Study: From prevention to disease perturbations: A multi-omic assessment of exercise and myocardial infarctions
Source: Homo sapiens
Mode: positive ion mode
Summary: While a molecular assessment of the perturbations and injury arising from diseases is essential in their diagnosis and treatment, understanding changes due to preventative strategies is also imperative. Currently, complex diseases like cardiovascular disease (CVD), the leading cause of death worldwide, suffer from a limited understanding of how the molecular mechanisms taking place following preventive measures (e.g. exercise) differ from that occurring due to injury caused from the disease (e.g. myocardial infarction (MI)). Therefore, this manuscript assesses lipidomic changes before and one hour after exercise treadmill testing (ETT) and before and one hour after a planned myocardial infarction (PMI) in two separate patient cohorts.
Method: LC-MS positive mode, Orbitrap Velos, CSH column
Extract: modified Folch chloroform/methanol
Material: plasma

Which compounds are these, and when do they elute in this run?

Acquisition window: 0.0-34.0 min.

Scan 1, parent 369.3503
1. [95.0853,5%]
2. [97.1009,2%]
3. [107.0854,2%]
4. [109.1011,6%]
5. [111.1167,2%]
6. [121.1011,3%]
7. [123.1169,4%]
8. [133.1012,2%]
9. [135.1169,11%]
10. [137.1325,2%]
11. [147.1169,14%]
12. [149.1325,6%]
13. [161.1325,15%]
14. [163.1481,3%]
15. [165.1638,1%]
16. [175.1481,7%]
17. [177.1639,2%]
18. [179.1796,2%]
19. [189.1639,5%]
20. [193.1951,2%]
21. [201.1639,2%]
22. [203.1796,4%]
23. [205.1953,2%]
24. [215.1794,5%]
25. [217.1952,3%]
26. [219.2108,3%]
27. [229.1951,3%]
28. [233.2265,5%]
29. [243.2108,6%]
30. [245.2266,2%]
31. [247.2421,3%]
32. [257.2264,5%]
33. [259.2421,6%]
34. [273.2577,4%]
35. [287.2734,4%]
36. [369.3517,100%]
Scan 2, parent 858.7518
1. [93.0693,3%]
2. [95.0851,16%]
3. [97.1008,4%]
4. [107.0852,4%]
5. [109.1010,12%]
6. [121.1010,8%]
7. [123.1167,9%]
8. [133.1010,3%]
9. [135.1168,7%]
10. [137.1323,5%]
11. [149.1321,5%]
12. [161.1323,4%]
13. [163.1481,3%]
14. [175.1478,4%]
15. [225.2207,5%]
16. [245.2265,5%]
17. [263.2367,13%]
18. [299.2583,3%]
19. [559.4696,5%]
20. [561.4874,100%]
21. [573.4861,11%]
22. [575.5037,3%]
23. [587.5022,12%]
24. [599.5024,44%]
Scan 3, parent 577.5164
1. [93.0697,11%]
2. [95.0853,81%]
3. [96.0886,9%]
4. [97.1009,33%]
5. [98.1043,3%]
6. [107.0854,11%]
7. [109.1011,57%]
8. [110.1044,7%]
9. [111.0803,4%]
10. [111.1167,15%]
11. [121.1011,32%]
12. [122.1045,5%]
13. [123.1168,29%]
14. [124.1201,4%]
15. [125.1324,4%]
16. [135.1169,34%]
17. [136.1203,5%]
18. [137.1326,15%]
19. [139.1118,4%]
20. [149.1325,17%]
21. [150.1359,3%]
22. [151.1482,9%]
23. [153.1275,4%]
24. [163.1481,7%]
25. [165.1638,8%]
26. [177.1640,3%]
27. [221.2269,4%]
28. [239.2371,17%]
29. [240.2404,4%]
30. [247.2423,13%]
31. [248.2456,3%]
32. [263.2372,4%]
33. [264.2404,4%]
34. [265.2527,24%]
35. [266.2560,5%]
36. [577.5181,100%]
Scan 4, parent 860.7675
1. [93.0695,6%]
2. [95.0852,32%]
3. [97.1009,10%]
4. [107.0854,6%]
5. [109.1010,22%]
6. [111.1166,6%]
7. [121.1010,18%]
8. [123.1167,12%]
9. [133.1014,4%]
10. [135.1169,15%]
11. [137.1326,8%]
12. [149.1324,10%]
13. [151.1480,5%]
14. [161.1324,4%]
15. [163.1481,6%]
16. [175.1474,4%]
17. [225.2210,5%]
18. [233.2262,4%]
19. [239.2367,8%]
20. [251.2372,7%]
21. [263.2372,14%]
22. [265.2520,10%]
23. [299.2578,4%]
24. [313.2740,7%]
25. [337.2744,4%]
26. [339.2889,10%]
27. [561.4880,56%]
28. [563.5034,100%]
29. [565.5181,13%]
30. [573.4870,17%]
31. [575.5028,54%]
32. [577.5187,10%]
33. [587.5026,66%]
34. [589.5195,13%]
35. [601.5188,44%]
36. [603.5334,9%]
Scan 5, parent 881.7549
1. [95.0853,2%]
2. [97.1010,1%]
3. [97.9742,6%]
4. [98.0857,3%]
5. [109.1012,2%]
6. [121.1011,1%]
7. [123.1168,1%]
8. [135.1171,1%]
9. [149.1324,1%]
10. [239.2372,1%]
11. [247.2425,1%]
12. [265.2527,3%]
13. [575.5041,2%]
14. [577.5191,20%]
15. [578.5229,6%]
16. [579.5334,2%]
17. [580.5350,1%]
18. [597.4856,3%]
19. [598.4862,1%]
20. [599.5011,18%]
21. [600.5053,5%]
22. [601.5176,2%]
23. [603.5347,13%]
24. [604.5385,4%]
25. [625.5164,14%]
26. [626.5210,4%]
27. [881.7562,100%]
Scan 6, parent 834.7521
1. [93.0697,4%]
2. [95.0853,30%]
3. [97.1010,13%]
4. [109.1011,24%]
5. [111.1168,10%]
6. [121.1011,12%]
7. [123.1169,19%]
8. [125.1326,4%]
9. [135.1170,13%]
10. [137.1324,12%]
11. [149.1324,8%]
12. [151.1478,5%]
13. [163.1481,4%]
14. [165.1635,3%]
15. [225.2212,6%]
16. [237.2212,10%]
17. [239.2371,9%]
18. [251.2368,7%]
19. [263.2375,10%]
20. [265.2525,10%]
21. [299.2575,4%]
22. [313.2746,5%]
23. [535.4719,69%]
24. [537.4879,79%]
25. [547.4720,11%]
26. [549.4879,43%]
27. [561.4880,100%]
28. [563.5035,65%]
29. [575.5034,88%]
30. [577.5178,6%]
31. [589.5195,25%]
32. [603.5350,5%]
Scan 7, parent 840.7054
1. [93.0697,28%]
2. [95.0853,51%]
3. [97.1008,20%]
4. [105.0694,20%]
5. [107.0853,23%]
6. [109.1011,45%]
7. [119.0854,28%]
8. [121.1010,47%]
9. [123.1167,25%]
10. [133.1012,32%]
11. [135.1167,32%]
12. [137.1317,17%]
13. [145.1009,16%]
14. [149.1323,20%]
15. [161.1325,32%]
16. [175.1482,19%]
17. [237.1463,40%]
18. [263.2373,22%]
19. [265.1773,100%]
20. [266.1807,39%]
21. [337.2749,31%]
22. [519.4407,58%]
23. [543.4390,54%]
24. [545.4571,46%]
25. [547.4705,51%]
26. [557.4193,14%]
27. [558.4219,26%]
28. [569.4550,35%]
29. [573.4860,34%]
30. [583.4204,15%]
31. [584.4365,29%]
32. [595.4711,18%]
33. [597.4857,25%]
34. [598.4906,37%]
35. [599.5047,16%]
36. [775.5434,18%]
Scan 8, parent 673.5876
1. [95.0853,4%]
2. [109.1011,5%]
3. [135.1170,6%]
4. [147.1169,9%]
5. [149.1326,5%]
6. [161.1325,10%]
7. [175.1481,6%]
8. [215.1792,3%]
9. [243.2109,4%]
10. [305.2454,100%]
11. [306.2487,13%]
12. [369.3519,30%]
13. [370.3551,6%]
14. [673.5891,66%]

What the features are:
1 (369.3503): Ion formula C27H45+; adduct and structure open. Likely class: Steroids and steroid derivatives. Estimated probability 1.00. Retention time: 27.76 min.
Peak formulas, by exact mass: 95.0853: C7H11+; 97.1009: C7H13+; 107.0854: C8H11+; 109.1011: C8H13+; 111.1167: C8H15+; 121.1011: C9H13+; 123.1169: C9H15+; 133.1012: C10H13+; 135.1169: C10H15+; 137.1325: C10H17+; 147.1169: C11H15+; 149.1325: C11H17+; 161.1325: C12H17+; 163.1481: C12H19+; 165.1638: C12H21+; 175.1481: C13H19+; 177.1639: C13H21+; 179.1796: C13H23+; 189.1639: C14H21+; 193.1951: C14H25+; 201.1639: C15H21+; 203.1796: C15H23+; 205.1953: C15H25+; 215.1794: C16H23+; 217.1952: C16H25+; 219.2108: C16H27+; 229.1951: C17H25+; 233.2265: C17H29+; 243.2108: C18H27+; 245.2266: C18H29+; 247.2421: C18H31+; 257.2264: C19H29+; 259.2421: C19H31+; 273.2577: C20H33+ (C7H12 lost); 287.2734: C21H35+ (C6H10 lost); 369.3517: precursor
2 (858.7518): [M+NH4]+ of TG 51:4, C54H96O6 (rule-based lipid annotation). Retention time: 26.85 min.
Peak formulas, by exact mass: 95.0851: C7H11+; 109.1010: C8H13+; 121.1010: C9H13+; 123.1167: C9H15+; 135.1168: C10H15+; 137.1323: C10H17+; 149.1321: C11H17+; 161.1323: C12H17+; 175.1478: C13H19+; 225.2207: C15H29O+; 245.2265: C18H29+; 263.2367: C18H31O+; 559.4696: C36H63O4+; 561.4874: C36H65O4+; 573.4861: C37H65O4+; 587.5022: C38H67O4+; 599.5024: C39H67O4+
3 (577.5164): Ion formula C37H69O4+; adduct and structure open. Estimated probability 1.00. Retention time: 27.53 min.
Peak formulas, by exact mass: 93.0697: C7H9+; 95.0853: C7H11+; 97.1009: C7H13+; 107.0854: C8H11+; 109.1011: C8H13+; 111.0803: C7H11O+; 111.1167: C8H15+; 121.1011: C9H13+; 123.1168: C9H15+; 125.1324: C9H17+; 135.1169: C10H15+; 137.1326: C10H17+; 139.1118: C9H15O+; 149.1325: C11H17+; 151.1482: C11H19+; 153.1275: C10H17O+; 163.1481: C12H19+; 165.1638: C12H21+; 221.2269: C16H29+; 239.2371: C16H31O+; 247.2423: C18H31+; 263.2372: C18H31O+; 265.2527: C18H33O+; 577.5181: precursor
4 (860.7675): [M+NH4]+ of TG 51:3, C54H98O6 (rule-based lipid annotation). Only the total of carbons and double bonds is known. Retention time: 27.43 min.
Peak formulas, by exact mass: 93.0695: C7H9+; 95.0852: C7H11+; 97.1009: C7H13+; 107.0854: C8H11+; 109.1010: C8H13+; 111.1166: C8H15+; 121.1010: C9H13+; 123.1167: C9H15+; 133.1014: C10H13+; 135.1169: C10H15+; 137.1326: C10H17+; 149.1324: C11H17+; 151.1480: C11H19+; 161.1324: C12H17+; 163.1481: C12H19+; 225.2210: C15H29O+; 239.2367: C16H31O+; 251.2372: C17H31O+; 263.2372: C18H31O+; 265.2520: C18H33O+; 299.2578: C18H35O3+; 313.2740: C19H37O3+; 339.2889: C21H39O3+; 561.4880: C36H65O4+; 563.5034: C36H67O4+; 565.5181: C36H69O4+; 573.4870: C37H65O4+; 575.5028: C37H67O4+; 577.5187: C37H69O4+; 587.5026: C38H67O4+; 589.5195: C38H69O4+; 601.5188: C39H69O4+; 603.5334: C39H71O4+
5 (881.7549): Likely formula C55H102O6 ([M+Na]+, ion C55H102NaO6+). Likely class: Glycerolipids. Estimated probability 0.96. Retention time: 28.07 min.
Peak formulas, by exact mass: 95.0853: C7H11+; 97.1010: C7H13+; 109.1012: C8H13+; 121.1011: C9H13+; 123.1168: C9H15+; 135.1171: C10H15+; 239.2372: C16H31O+; 265.2527: C18H33O+; 575.5041: C37H67O4+; 597.4856: C37H66NaO4+; 625.5164: C39H70NaO4+; 881.7562: precursor
6 (834.7521): [M+NH4]+ of TG 49:2, C52H96O6 (rule-based lipid annotation). Retention time: 27.21 min.
Peak formulas, by exact mass: 93.0697: C7H9+; 95.0853: C7H11+; 97.1010: C7H13+; 109.1011: C8H13+; 111.1168: C8H15+; 121.1011: C9H13+; 123.1169: C9H15+; 135.1170: C10H15+; 137.1324: C10H17+; 149.1324: C11H17+; 151.1478: C11H19+; 163.1481: C12H19+; 225.2212: C15H29O+; 237.2212: C16H29O+; 239.2371: C16H31O+; 251.2368: C17H31O+; 263.2375: C18H31O+; 265.2525: C18H33O+; 313.2746: C19H37O3+; 535.4719: C34H63O4+; 537.4879: C34H65O4+; 547.4720: C35H63O4+; 549.4879: C35H65O4+; 561.4880: C36H65O4+; 563.5035: C36H67O4+; 575.5034: C37H67O4+; 577.5178: C37H69O4+; 589.5195: C38H69O4+; 603.5350: C39H71O4+
7 (840.7054): Level 3: TG 50:6 | C53H90O6 | [M+NH4]+. Retention time: 25.80 min.
Peak formulas, by exact mass: 93.0697: C7H9+; 95.0853: C7H11+; 97.1008: C7H13+; 105.0694: C8H9+; 107.0853: C8H11+; 109.1011: C8H13+; 119.0854: C9H11+; 121.1010: C9H13+; 123.1167: C9H15+; 133.1012: C10H13+; 135.1167: C10H15+; 137.1317: C10H17+; 145.1009: C11H13+; 149.1323: C11H17+; 161.1325: C12H17+; 175.1482: C13H19+; 263.2373: C18H31O+; 337.2749: C21H37O3+; 519.4407: C33H59O4+; 543.4390: C35H59O4+; 545.4571: C35H61O4+; 547.4705: C35H63O4+; 557.4193: C35H57O5+; 569.4550: C37H61O4+; 573.4860: C37H65O4+; 583.4204: C36H57NO5+•; 595.4711: C39H63O4+; 597.4857: C39H65O4+; 599.5047: C39H67O4+
8 (673.5876): Likely formula C45H78O2 ([M+Na]+, ion C45H78NaO2+). Retention time: 29.01 min.
Peak formulas, by exact mass: 95.0853: C7H11+; 109.1011: C8H13+; 135.1170: C10H15+; 147.1169: C11H15+; 149.1326: C11H17+; 161.1325: C12H17+; 175.1481: C13H19+; 305.2454: C18H34NaO2+; 369.3519: C27H45+; 673.5891: precursor
